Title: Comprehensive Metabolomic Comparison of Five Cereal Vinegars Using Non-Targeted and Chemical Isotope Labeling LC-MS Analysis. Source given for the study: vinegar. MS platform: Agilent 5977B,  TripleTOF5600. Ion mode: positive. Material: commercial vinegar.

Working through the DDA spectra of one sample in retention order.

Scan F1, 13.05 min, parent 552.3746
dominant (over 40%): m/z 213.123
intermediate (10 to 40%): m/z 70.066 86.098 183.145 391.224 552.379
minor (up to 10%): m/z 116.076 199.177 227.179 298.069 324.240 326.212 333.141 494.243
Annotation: Likely formula C28H49N5O6 ([M+H]+, ion C28H50N5O6+).

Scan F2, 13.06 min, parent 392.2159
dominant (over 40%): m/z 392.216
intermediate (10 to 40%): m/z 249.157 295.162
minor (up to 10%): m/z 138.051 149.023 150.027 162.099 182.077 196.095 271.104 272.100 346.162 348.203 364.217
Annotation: Likely formula C18H31N3O5 ([M+Na]+, ion C18H31N3NaO5+). Likely class: Carboxylic acids and derivatives.

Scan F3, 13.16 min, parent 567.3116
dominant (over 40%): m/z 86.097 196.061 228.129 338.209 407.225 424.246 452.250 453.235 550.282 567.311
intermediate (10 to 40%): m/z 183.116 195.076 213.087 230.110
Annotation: Fragments: 453.235 C21H33N4O7+, 452.250 C21H34N5O6+, 407.225 C15H31N6O7+, 338.209 C17H28N3O4+, 228.129 C5H18N5O5+, 86.097 C5H12N+. Likely formula C26H42N6O8 ([M+H]+, ion C26H43N6O8+).

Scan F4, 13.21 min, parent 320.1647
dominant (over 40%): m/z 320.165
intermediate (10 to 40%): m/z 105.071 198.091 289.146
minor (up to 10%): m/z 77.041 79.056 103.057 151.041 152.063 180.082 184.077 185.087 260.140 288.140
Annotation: Likely formula C21H21NO2 ([M+H]+, ion C21H22NO2+).

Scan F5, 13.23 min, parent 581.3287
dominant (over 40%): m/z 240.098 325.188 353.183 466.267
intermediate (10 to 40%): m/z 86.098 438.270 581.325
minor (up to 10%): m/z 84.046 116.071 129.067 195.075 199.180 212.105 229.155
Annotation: Peaks explained: 466.267 C22H36N5O6+, 353.183 C16H25N4O5+, 240.098 C10H14N3O4+. Likely formula C27H44N6O8 ([M+H]+, ion C27H45N6O8+). Likely class: Polypeptides.

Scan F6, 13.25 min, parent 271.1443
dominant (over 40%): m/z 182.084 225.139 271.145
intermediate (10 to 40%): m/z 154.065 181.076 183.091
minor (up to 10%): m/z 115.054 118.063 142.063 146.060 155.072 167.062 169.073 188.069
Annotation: Likely formula C16H18N2O2 ([M+H]+, ion C16H19N2O2+).

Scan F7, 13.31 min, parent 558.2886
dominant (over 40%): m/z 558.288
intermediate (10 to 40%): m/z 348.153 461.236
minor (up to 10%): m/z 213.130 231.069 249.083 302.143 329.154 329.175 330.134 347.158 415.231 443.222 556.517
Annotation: Likely formula C26H41N5O7 ([M+Na]+, ion C26H41N5NaO7+).
Structure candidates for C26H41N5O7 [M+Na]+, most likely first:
- CCC(C)C(NC(=O)C(NC(=O)C1CCCN1C(=O)C1CCC(=O)N1)C(C)C)C(=O)N1CCCC1C(=O)O (in silico), p=7%
- CC(C)CC(NC(=O)C(NC(=O)C1CCCN1C(=O)C1CCC(=O)N1)C(C)C)C(=O)N1CCCC1C(=O)O (in silico), p=4%
- not listed, p=89%

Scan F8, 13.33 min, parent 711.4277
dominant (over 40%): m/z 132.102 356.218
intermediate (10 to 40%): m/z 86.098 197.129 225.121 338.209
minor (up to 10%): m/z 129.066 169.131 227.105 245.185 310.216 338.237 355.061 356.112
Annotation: Main product ions: 356.218 C17H30N3O5+, 197.129 C10H17N2O2+, 132.102 C6H14NO2+. Composition C34H59N6O10+; not identified further.

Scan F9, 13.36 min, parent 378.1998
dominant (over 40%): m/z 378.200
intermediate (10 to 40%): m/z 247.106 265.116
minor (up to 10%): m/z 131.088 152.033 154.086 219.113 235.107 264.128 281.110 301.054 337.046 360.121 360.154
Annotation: Likely formula C17H29N3O5 ([M+Na]+, ion C17H29N3NaO5+).
Structure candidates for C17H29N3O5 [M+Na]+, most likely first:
- CC(C)CC(NC(=O)C(CC(C)C)NC(=O)C1CCC(=O)N1)C(=O)O (in silico), p=5%
- CCC(C)C(NC(=O)C1CCC(=O)N1)C(=O)NC(CC(C)C)C(=O)O (in silico), p=4%
- CCC(C)C(NC(=O)C(NC(=O)C1CCC(=O)N1)C(C)CC)C(=O)O (in silico), p=3%
- CCC(C)C(NC(=O)C(CC(C)C)NC(=O)C1CCC(=O)N1)C(=O)O (in silico), p=3%
- not listed, p=85%

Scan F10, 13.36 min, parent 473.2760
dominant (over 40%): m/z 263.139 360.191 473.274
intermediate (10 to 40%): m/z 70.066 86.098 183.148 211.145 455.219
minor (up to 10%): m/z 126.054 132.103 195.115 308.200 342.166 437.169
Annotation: Likely formula C25H36N4O5 ([M+H]+, ion C25H37N4O5+).
Structure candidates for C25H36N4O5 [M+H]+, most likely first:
- CCC(C)C(N)C(=O)N1CCCC1C(=O)N1CCCC1C(=O)NC(Cc1ccccc1)C(=O)O (in silico), p=8%
- CC(C)CC(N)C(=O)N1CCCC1C(=O)N1CCCC1C(=O)NC(Cc1ccccc1)C(=O)O (in silico), p=4%
- not listed, p=88%

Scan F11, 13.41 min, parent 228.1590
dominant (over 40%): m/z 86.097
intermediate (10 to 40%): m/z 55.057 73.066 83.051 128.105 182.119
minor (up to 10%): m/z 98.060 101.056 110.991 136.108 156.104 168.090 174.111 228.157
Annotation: Composition C12H22NO3+; not identified further.

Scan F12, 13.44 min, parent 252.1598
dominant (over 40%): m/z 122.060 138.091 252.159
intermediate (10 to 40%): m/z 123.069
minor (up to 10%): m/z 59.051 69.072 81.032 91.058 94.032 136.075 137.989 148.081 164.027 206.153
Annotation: Likely formula C14H21NO3 ([M+H]+, ion C14H22NO3+).
